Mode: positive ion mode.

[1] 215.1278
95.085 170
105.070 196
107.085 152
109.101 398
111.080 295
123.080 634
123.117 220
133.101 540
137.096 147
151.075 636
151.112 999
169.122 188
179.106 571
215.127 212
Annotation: Ion C11H19O4+, likely [M+H]+ of C11H18O4; structure open. It comes off at 338 s.
Fragment ions: 215.127 = precursor | 179.106 = C11H15O2+ (loss of 2 H2O) | 169.122 = C10H17O2+ (loss of CH2O2) | 151.112 = C10H15O+ (loss of CH2O2 + H2O) | 151.075 = C9H11O2+ (loss of C2H8O2) | 133.101 = C10H13+ (loss of CH6O4) | 123.117 = C9H15+ (loss of C2H4O4) | 111.080 = C7H11O+ | 109.101 = C8H13+ | 107.085 = C8H11+ | 105.070 = C8H9+ | 95.085 = C7H11+

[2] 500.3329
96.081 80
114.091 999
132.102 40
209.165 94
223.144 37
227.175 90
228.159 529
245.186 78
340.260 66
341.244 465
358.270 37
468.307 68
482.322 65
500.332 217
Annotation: Ion C25H46N3O7+, likely [M+H]+ of C25H45N3O7; structure open. It comes off at 338 s.
Fragment ions: 500.332 = precursor | 482.322 = C25H44N3O6+ (loss of H2O) | 468.307 = C24H42N3O6+ (loss of CH4O) | 341.244 = C18H33N2O4+ | 340.260 = C18H34N3O3+ | 245.186 = C12H25N2O3+ | 228.159 = C12H22NO3+ | 227.175 = C12H23N2O2+ | 209.165 = C12H21N2O+ | 132.102 = C6H14NO2+ | 114.091 = C6H12NO+ | 96.081 = C6H10N+
Structure candidates for C25H45N3O7 [M+H]+, most likely first: 0.13 COC(=O)CCCCC(=O)NCCCCCC(=O)NCCCCCC(=O)NCCCCCC(=O)O (in silico) | 0.87 not listed

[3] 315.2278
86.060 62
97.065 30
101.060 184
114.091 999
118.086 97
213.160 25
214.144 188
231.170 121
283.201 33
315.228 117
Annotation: Ion C16H31N2O4+, likely [M+H]+ of C16H30N2O4; structure open. It comes off at 344 s.
Fragment ions: 315.228 = precursor | 231.170 = C11H23N2O3+ (loss of C5H8O) | 214.144 = C11H20NO3+ | 118.086 = C5H12NO2+ | 114.091 = C6H12NO+ | 101.060 = C5H9O2+ | 86.060 = C4H8NO+

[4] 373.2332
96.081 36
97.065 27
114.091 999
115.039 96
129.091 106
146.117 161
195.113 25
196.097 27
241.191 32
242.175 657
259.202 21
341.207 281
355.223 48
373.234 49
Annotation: Ion C18H33N2O6+, likely [M+H]+ of C18H32N2O6; structure open. Class: Fatty Acyls. It comes off at 341 s.
Fragment ions: 373.234 = precursor | 355.223 = C18H31N2O5+ (loss of H2O) | 341.207 = C17H29N2O5+ (loss of CH4O) | 242.175 = C13H24NO3+ | 146.117 = C7H16NO2+ | 129.091 = C7H13O2+ | 115.039 = C5H7O3+ | 114.091 = C6H12NO+
Structure candidates for C18H32N2O6 [M+H]+, most likely first: 0.18 COC(=O)CCCCCNC(=O)CCCCCNC(=O)CCCC(=O)O (in silico) | 0.82 not listed

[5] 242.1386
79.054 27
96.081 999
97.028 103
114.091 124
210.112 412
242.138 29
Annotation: The ion is C12H20NO4+. It comes off at 344 s.
Fragment ions: 242.138 = precursor | 210.112 = C11H16NO3+ (loss of CH4O) | 114.091 = C6H12NO+ | 97.028 = C5H5O2+ | 96.081 = C6H10N+

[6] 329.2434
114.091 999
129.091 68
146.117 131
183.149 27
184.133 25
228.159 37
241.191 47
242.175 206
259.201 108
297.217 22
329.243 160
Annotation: Ion C17H33N2O4+, likely [M+H]+ of C17H32N2O4; structure open. It comes off at 363 s.
Fragment ions: 329.243 = precursor | 259.201 = C13H27N2O3+ (loss of C4H6O) | 242.175 = C13H24NO3+ (loss of C4H9NO) | 241.191 = C13H25N2O2+ (loss of C4H8O2) | 146.117 = C7H16NO2+ | 129.091 = C7H13O2+ | 114.091 = C6H12NO+
Structure candidates for C17H32N2O4 [M+H]+, most likely first: 0.30 methyl 6-[6-(butanoylamino)hexanoylamino]hexanoate, CCCC(=O)NCCCCCC(=O)NCCCCCC(=O)OC | 0.70 not listed

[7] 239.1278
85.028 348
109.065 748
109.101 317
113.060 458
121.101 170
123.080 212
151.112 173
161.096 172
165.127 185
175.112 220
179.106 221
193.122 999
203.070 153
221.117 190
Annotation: The ion is C13H19O4+. It comes off at 340 s.
Fragment ions: 221.117 = C13H17O3+ (loss of H2O) | 193.122 = C12H17O2+ (loss of CH2O2) | 179.106 = C11H15O2+ (loss of C2H4O2) | 175.112 = C12H15O+ (loss of CH2O2 + H2O) | 165.127 = C11H17O+ (loss of C2H2O3) | 161.096 = C11H13O+ (loss of C2H6O3) | 151.112 = C10H15O+ (loss of C3H4O3) | 113.060 = C6H9O2+ | 109.101 = C8H13+ | 109.065 = C7H9O+ | 85.028 = C4H5O2+

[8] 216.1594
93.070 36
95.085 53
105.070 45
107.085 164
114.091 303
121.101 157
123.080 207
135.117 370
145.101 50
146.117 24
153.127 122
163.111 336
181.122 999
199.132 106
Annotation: The ion is C11H22NO3+. It comes off at 346 s.
Fragment ions: 199.132 = C11H19O3+ (loss of NH3) | 181.122 = C11H17O2+ (loss of H2O + NH3) | 163.111 = C11H15O+ (loss of 2 H2O + NH3) | 153.127 = C10H17O+ (loss of CH5NO2) | 145.101 = C11H13+ (loss of H9NO3) | 135.117 = C10H15+ (loss of CH7NO3) | 107.085 = C8H11+ | 105.070 = C8H9+ | 95.085 = C7H11+

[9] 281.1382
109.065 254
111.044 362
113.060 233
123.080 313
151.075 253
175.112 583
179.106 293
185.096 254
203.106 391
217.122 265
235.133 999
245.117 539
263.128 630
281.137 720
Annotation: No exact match. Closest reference: artemisinin, CC1CCC2C(C)C(=O)OC3OC4(C)CCC1C32OO4 ([M+H-H2O]+ 265.1434), shifted by +15.9949 (+O). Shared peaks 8, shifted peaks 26. That gives C15H21O5+. The link is tentative. It comes off at 345 s.
Fragment ions: 281.137 = precursor | 263.128 = C15H19O4+ (loss of H2O) | 245.117 = C15H17O3+ (loss of 2 H2O) | 235.133 = C14H19O3+ (loss of CH2O2) | 217.122 = C14H17O2+ (loss of CH2O2 + H2O) | 203.106 = C13H15O2+ (loss of C2H6O3) | 179.106 = C11H15O2+ | 175.112 = C12H15O+ | 151.075 = C9H11O2+ | 113.060 = C6H9O2+ | 111.044 = C6H7O2+ | 109.065 = C7H9O+

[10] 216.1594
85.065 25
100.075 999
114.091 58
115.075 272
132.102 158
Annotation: Ion C11H22NO3+, likely [M+H]+ of C11H21NO3; structure open. It comes off at 355 s.
Fragment ions: 132.102 = C6H14NO2+ (loss of C5H8O) | 115.075 = C6H11O2+ | 114.091 = C6H12NO+ | 100.075 = C5H10NO+

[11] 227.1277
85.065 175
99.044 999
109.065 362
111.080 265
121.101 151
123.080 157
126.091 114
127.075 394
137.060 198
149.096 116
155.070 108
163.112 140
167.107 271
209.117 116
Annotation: Ion C12H19O4+, likely [M+H]+ of C12H18O4; structure open. It comes off at 339 s.
Fragment ions: 209.117 = C12H17O3+ (loss of H2O) | 167.107 = C10H15O2+ (loss of C2H4O2) | 163.112 = C11H15O+ (loss of CH2O2 + H2O) | 155.070 = C8H11O3+ (loss of C4H8O) | 149.096 = C10H13O+ (loss of C2H6O3) | 137.060 = C8H9O2+ (loss of C4H10O2) | 127.075 = C7H11O2+ | 111.080 = C7H11O+ | 109.065 = C7H9O+ | 99.044 = C5H7O2+ | 85.065 = C5H9O+

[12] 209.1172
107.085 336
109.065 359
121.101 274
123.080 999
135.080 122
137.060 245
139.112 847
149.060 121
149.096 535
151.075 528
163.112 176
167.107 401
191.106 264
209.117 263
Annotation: The ion is C12H17O3+. It comes off at 348 s.
Fragment ions: 209.117 = precursor | 191.106 = C12H15O2+ (loss of H2O) | 167.107 = C10H15O2+ (loss of C2H2O) | 163.112 = C11H15O+ (loss of CH2O2) | 151.075 = C9H11O2+ (loss of C3H6O) | 149.096 = C10H13O+ (loss of C2H4O2) | 149.060 = C9H9O2+ (loss of C3H8O) | 139.112 = C9H15O+ (loss of C3H2O2) | 137.060 = C8H9O2+ (loss of C4H8O) | 135.080 = C9H11O+ (loss of C3H6O2) | 109.065 = C7H9O+ | 107.085 = C8H11+

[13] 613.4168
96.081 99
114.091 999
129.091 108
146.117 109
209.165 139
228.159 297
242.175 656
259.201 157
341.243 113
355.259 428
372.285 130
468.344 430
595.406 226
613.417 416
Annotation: Ion C31H57N4O8+, likely [M+H]+ of C31H56N4O8; structure open. Class: Fatty Acyls. It comes off at 359 s.
Fragment ions: 613.417 = precursor | 595.406 = C31H55N4O7+ (loss of H2O) | 468.344 = C25H46N3O5+ | 372.285 = C19H38N3O4+ | 355.259 = C19H35N2O4+ | 341.243 = C18H33N2O4+ | 259.201 = C13H27N2O3+ | 242.175 = C13H24NO3+ | 228.159 = C12H22NO3+ | 209.165 = C12H21N2O+ | 146.117 = C7H16NO2+ | 129.091 = C7H13O2+ | 114.091 = C6H12NO+ | 96.081 = C6H10N+

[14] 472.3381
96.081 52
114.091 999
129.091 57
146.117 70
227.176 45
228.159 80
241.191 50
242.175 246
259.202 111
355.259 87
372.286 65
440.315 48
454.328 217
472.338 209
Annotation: Ion C24H46N3O6+, likely [M+H]+ of C24H45N3O6; structure open. It comes off at 347 s.
Fragment ions: 472.338 = precursor | 454.328 = C24H44N3O5+ (loss of H2O) | 372.286 = C19H38N3O4+ | 355.259 = C19H35N2O4+ | 259.202 = C13H27N2O3+ | 242.175 = C13H24NO3+ | 241.191 = C13H25N2O2+ | 228.159 = C12H22NO3+ | 227.176 = C12H23N2O2+ | 146.117 = C7H16NO2+ | 129.091 = C7H13O2+ | 114.091 = C6H12NO+ | 96.081 = C6H10N+

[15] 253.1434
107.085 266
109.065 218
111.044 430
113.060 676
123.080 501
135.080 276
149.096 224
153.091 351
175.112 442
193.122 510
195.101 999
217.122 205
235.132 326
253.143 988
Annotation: The ion is C14H21O4+. It comes off at 349 s.
Fragment ions: 253.143 = precursor | 235.132 = C14H19O3+ (loss of H2O) | 217.122 = C14H17O2+ (loss of 2 H2O) | 195.101 = C11H15O3+ (loss of C3H6O) | 193.122 = C12H17O2+ (loss of C2H4O2) | 175.112 = C12H15O+ (loss of C2H6O3) | 153.091 = C9H13O2+ | 149.096 = C10H13O+ | 135.080 = C9H11O+ | 113.060 = C6H9O2+ | 111.044 = C6H7O2+ | 109.065 = C7H9O+ | 107.085 = C8H11+

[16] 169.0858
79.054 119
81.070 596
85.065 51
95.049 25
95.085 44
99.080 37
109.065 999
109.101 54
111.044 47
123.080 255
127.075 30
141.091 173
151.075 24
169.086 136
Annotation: Level 3: related to the [M+H-H2O]+ ion of Vanylglycol, COc1cc(C(O)CO)ccc1O, with +H2 (+2.0157 Da). (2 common, 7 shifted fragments) That gives C9H13O3+. The scaffold is a hypothesis. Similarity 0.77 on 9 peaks. It comes off at 346 s.
Fragment ions: 169.086 = precursor | 151.075 = C9H11O2+ (loss of H2O) | 127.075 = C7H11O2+ (loss of C2H2O) | 111.044 = C6H7O2+ (loss of C3H6O) | 109.065 = C7H9O+ (loss of C2H4O2) | 95.049 = C6H7O+ (loss of C3H6O2) | 81.070 = C6H9+ (loss of C3H4O3) | 79.054 = C6H7+ (loss of C3H6O3)

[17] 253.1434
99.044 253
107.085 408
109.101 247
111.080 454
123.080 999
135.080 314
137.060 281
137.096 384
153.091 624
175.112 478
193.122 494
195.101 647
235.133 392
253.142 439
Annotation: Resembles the [M+H-H2O]+ spectrum of artemisinin (CC1CCC2C(C)C(=O)OC3OC4(C)CCC1C32OO4, m/z 265.1434); the precursor differs by -C. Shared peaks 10, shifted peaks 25. Ion formula C14H21O4+. The formula is firmer than the structure. It comes off at 362 s.
Fragment ions: 253.142 = precursor | 235.133 = C14H19O3+ (loss of H2O) | 195.101 = C11H15O3+ (loss of C3H6O) | 193.122 = C12H17O2+ (loss of C2H4O2) | 175.112 = C12H15O+ (loss of C2H6O3) | 153.091 = C9H13O2+ | 135.080 = C9H11O+ | 111.080 = C7H11O+ | 109.101 = C8H13+ | 107.085 = C8H11+ | 99.044 = C5H7O2+

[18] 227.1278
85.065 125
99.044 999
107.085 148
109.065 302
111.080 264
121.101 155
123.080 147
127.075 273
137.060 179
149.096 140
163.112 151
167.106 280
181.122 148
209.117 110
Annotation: The ion is C12H19O4+. It comes off at 347 s.
Fragment ions: 209.117 = C12H17O3+ (loss of H2O) | 181.122 = C11H17O2+ (loss of CH2O2) | 167.106 = C10H15O2+ (loss of C2H4O2) | 163.112 = C11H15O+ (loss of CH2O2 + H2O) | 149.096 = C10H13O+ (loss of C2H6O3) | 137.060 = C8H9O2+ (loss of C4H10O2) | 127.075 = C7H11O2+ | 111.080 = C7H11O+ | 109.065 = C7H9O+ | 107.085 = C8H11+ | 99.044 = C5H7O2+ | 85.065 = C5H9O+

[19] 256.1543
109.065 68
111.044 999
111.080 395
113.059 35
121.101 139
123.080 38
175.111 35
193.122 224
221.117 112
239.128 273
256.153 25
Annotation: The ion is C13H22NO4+. It comes off at 357 s.
Fragment ions: 256.153 = precursor | 239.128 = C13H19O4+ (loss of NH3) | 221.117 = C13H17O3+ (loss of H2O + NH3) | 193.122 = C12H17O2+ (loss of CH5NO2) | 111.080 = C7H11O+ | 111.044 = C6H7O2+ | 109.065 = C7H9O+

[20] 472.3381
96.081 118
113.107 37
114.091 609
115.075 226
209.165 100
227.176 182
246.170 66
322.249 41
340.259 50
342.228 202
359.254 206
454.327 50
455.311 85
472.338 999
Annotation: Ion C24H46N3O6+, likely [M+H]+ of C24H45N3O6; structure open. It comes off at 341 s.
Fragment ions: 472.338 = precursor | 455.311 = C24H43N2O6+ (loss of NH3) | 454.327 = C24H44N3O5+ (loss of H2O) | 359.254 = C18H35N2O5+ | 342.228 = C18H32NO5+ | 340.259 = C18H34N3O3+ | 322.249 = C18H32N3O2+ | 246.170 = C12H24NO4+ | 227.176 = C12H23N2O2+ | 209.165 = C12H21N2O+ | 115.075 = C6H11O2+ | 114.091 = C6H12NO+ | 113.107 = C6H13N2+ | 96.081 = C6H10N+

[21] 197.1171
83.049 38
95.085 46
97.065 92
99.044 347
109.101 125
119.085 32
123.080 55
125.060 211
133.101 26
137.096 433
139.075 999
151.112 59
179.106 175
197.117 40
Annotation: The ion is C11H17O3+. It comes off at 342 s.
Fragment ions: 197.117 = precursor | 179.106 = C11H15O2+ (loss of H2O) | 151.112 = C10H15O+ (loss of CH2O2) | 139.075 = C8H11O2+ (loss of C3H6O) | 125.060 = C7H9O2+ (loss of C4H8O) | 109.101 = C8H13+ (loss of C3H4O3) | 99.044 = C5H7O2+ (loss of C6H10O) | 97.065 = C6H9O+ | 95.085 = C7H11+

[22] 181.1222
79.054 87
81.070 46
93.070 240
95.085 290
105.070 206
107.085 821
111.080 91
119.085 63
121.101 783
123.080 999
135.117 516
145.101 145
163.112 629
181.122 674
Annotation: The ion is C11H17O2+. May be an in-source fragment. It comes off at 347 s.
Fragment ions: 181.122 = precursor | 163.112 = C11H15O+ (loss of H2O) | 145.101 = C11H13+ (loss of 2 H2O) | 135.117 = C10H15+ (loss of CH2O2) | 119.085 = C9H11+ (loss of C2H6O2) | 111.080 = C7H11O+ (loss of C4H6O) | 107.085 = C8H11+ (loss of C3H6O2) | 105.070 = C8H9+ (loss of C3H8O2) | 95.085 = C7H11+ (loss of C4H6O2) | 93.070 = C7H9+ (loss of C4H8O2) | 81.070 = C6H9+ | 79.054 = C6H7+

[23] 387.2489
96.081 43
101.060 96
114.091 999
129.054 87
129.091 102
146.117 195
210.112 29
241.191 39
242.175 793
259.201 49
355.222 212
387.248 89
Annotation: Ion C19H35N2O6+, likely [M+H]+ of C19H34N2O6; structure open. It comes off at 358 s.
Fragment ions: 387.248 = precursor | 355.222 = C18H31N2O5+ (loss of CH4O) | 259.201 = C13H27N2O3+ | 242.175 = C13H24NO3+ | 146.117 = C7H16NO2+ | 129.091 = C7H13O2+ | 129.054 = C6H9O3+ | 114.091 = C6H12NO+ | 101.060 = C5H9O2+ | 96.081 = C6H10N+
Structure candidates for C19H34N2O6 [M+H]+, most likely first: 0.16 COC(=O)CCCCCNC(=O)CCCCCNC(=O)CCCCC(=O)O (in silico) | 0.84 not listed

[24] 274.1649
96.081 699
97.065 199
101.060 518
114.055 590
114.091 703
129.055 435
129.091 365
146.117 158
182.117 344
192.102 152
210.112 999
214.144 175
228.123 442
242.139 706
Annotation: The ion is C13H24NO5+. It comes off at 338 s.
Fragment ions: 242.139 = C12H20NO4+ (loss of CH4O) | 228.123 = C11H18NO4+ (loss of C2H6O) | 214.144 = C11H20NO3+ (loss of C2H4O2) | 210.112 = C11H16NO3+ (loss of C2H8O2) | 192.102 = C11H14NO2+ (loss of C2H10O3) | 182.117 = C10H16NO2+ (loss of C3H8O3) | 146.117 = C7H16NO2+ | 129.091 = C7H13O2+ | 129.055 = C6H9O3+ | 114.091 = C6H12NO+ | 114.055 = C5H8NO2+ | 101.060 = C5H9O2+ | 97.065 = C6H9O+ | 96.081 = C6H10N+

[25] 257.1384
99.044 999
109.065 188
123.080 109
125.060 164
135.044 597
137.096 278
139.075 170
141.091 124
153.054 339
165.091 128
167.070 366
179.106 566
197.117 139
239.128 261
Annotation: Ion C13H21O5+, likely [M+H]+ of C13H20O5; structure open. It comes off at 342 s.
Fragment ions: 239.128 = C13H19O4+ (loss of H2O) | 197.117 = C11H17O3+ (loss of C2H4O2) | 179.106 = C11H15O2+ (loss of C2H6O3) | 167.070 = C9H11O3+ (loss of C4H10O2) | 165.091 = C10H13O2+ (loss of C3H8O3) | 153.054 = C8H9O3+ | 141.091 = C8H13O2+ | 139.075 = C8H11O2+ | 135.044 = C8H7O2+ | 125.060 = C7H9O2+ | 109.065 = C7H9O+ | 99.044 = C5H7O2+

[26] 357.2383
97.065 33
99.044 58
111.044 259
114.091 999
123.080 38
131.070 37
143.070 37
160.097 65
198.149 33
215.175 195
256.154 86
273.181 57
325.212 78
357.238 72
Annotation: Ion C18H33N2O5+, likely [M+H]+ of C18H32N2O5; structure open. It comes off at 352 s.
Fragment ions: 357.238 = precursor | 325.212 = C17H29N2O4+ (loss of CH4O) | 273.181 = C13H25N2O4+ (loss of C5H8O) | 256.154 = C13H22NO4+ | 215.175 = C11H23N2O2+ | 160.097 = C7H14NO3+ | 114.091 = C6H12NO+ | 111.044 = C6H7O2+ | 99.044 = C5H7O2+

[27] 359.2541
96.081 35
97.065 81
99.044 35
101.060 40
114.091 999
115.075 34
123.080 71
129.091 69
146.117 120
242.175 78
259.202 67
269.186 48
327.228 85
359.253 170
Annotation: Ion C18H35N2O5+, likely [M+H]+ of C18H34N2O5; structure open. Class: Fatty Acyls. It comes off at 362 s.
Fragment ions: 359.253 = precursor | 327.228 = C17H31N2O4+ (loss of CH4O) | 269.186 = C14H25N2O3+ (loss of C4H10O2) | 259.202 = C13H27N2O3+ | 242.175 = C13H24NO3+ | 146.117 = C7H16NO2+ | 129.091 = C7H13O2+ | 114.091 = C6H12NO+ | 97.065 = C6H9O+

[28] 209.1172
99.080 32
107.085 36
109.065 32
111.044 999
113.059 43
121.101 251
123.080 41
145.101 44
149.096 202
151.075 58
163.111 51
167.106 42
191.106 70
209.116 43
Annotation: The ion is C12H17O3+. It comes off at 360 s.
Fragment ions: 209.116 = precursor | 191.106 = C12H15O2+ (loss of H2O) | 167.106 = C10H15O2+ (loss of C2H2O) | 163.111 = C11H15O+ (loss of CH2O2) | 151.075 = C9H11O2+ (loss of C3H6O) | 149.096 = C10H13O+ (loss of C2H4O2) | 145.101 = C11H13+ (loss of CH2O2 + H2O) | 113.059 = C6H9O2+ (loss of C6H8O) | 111.044 = C6H7O2+ (loss of C6H10O)

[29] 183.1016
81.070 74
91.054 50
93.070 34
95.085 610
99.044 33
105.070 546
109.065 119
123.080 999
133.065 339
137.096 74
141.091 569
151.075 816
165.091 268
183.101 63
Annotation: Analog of Cantharidin (CC12C(=O)OC(=O)C1(C)C1CCC2O1); mass difference -13.9793, +H2 -O. 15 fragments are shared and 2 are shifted. Ion C10H15O3+, neutral C10H14O3. Treat the relationship as a lead only. It comes off at 336 s.
Fragment ions: 183.101 = precursor | 165.091 = C10H13O2+ (loss of H2O) | 151.075 = C9H11O2+ (loss of CH4O) | 141.091 = C8H13O2+ (loss of C2H2O) | 133.065 = C9H9O+ (loss of CH6O2) | 109.065 = C7H9O+ (loss of C3H6O2) | 105.070 = C8H9+ (loss of C2H6O3) | 95.085 = C7H11+ (loss of C3H4O3) | 93.070 = C7H9+ (loss of C3H6O3) | 91.054 = C7H7+ (loss of C3H8O3) | 81.070 = C6H9+

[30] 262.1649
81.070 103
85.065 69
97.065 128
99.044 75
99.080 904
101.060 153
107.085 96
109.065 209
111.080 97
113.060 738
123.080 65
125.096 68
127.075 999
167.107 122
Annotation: Ion C12H24NO5+, likely [M+NH4]+ of C12H20O5; structure open. It comes off at 340 s.
Fragment ions: 167.107 = C10H15O2+ (loss of C2H9NO3) | 127.075 = C7H11O2+ | 125.096 = C8H13O+ | 113.060 = C6H9O2+ | 111.080 = C7H11O+ | 109.065 = C7H9O+ | 107.085 = C8H11+ | 101.060 = C5H9O2+ | 99.080 = C6H11O+ | 99.044 = C5H7O2+ | 97.065 = C6H9O+ | 85.065 = C5H9O+ | 81.070 = C6H9+

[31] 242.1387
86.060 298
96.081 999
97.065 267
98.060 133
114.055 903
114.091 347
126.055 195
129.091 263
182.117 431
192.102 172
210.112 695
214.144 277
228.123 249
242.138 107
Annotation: The ion is C12H20NO4+. It comes off at 338 s.
Fragment ions: 242.138 = precursor | 228.123 = C11H18NO4+ (loss of CH2) | 214.144 = C11H20NO3+ (loss of CO) | 210.112 = C11H16NO3+ (loss of CH4O) | 192.102 = C11H14NO2+ (loss of CH6O2) | 182.117 = C10H16NO2+ (loss of C2H4O2) | 129.091 = C7H13O2+ | 126.055 = C6H8NO2+ | 114.091 = C6H12NO+ | 114.055 = C5H8NO2+ | 98.060 = C5H8NO+ | 97.065 = C6H9O+ | 96.081 = C6H10N+ | 86.060 = C4H8NO+

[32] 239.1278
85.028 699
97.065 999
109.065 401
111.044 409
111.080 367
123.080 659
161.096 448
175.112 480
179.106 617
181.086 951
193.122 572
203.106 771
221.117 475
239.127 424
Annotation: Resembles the [M+H-H2O]+ spectrum of artemisinin (CC1CCC2C(C)C(=O)OC3OC4(C)CCC1C32OO4, m/z 265.1434); the precursor differs by -C2H2. (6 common, 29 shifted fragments) Ion formula C13H19O4+. The formula is firmer than the structure. It comes off at 347 s.
Fragment ions: 239.127 = precursor | 221.117 = C13H17O3+ (loss of H2O) | 203.106 = C13H15O2+ (loss of 2 H2O) | 193.122 = C12H17O2+ (loss of CH2O2) | 181.086 = C10H13O3+ (loss of C3H6O) | 179.106 = C11H15O2+ (loss of C2H4O2) | 175.112 = C12H15O+ (loss of CH2O2 + H2O) | 161.096 = C11H13O+ (loss of C2H6O3) | 109.065 = C7H9O+ | 97.065 = C6H9O+

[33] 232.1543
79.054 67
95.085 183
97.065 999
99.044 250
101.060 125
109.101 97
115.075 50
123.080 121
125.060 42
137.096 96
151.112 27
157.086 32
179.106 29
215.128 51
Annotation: The ion is C11H22NO4+. It comes off at 353 s.
Fragment ions: 215.128 = C11H19O4+ (loss of NH3) | 125.060 = C7H9O2+ | 115.075 = C6H11O2+ | 109.101 = C8H13+ | 101.060 = C5H9O2+ | 99.044 = C5H7O2+ | 97.065 = C6H9O+ | 95.085 = C7H11+ | 79.054 = C6H7+

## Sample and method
Source given for the study: environmental samples
Instrument: Q Exactive
Study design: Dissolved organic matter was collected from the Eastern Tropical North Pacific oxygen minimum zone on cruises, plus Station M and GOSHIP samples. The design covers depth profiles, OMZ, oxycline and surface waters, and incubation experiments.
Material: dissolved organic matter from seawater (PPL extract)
Extract: solid phase extraction (PPL), methanol
Method: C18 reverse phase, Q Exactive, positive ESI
Project: Lab ETNP 2017 and 2018
Tags: DOM, marine metabolomes
MassIVE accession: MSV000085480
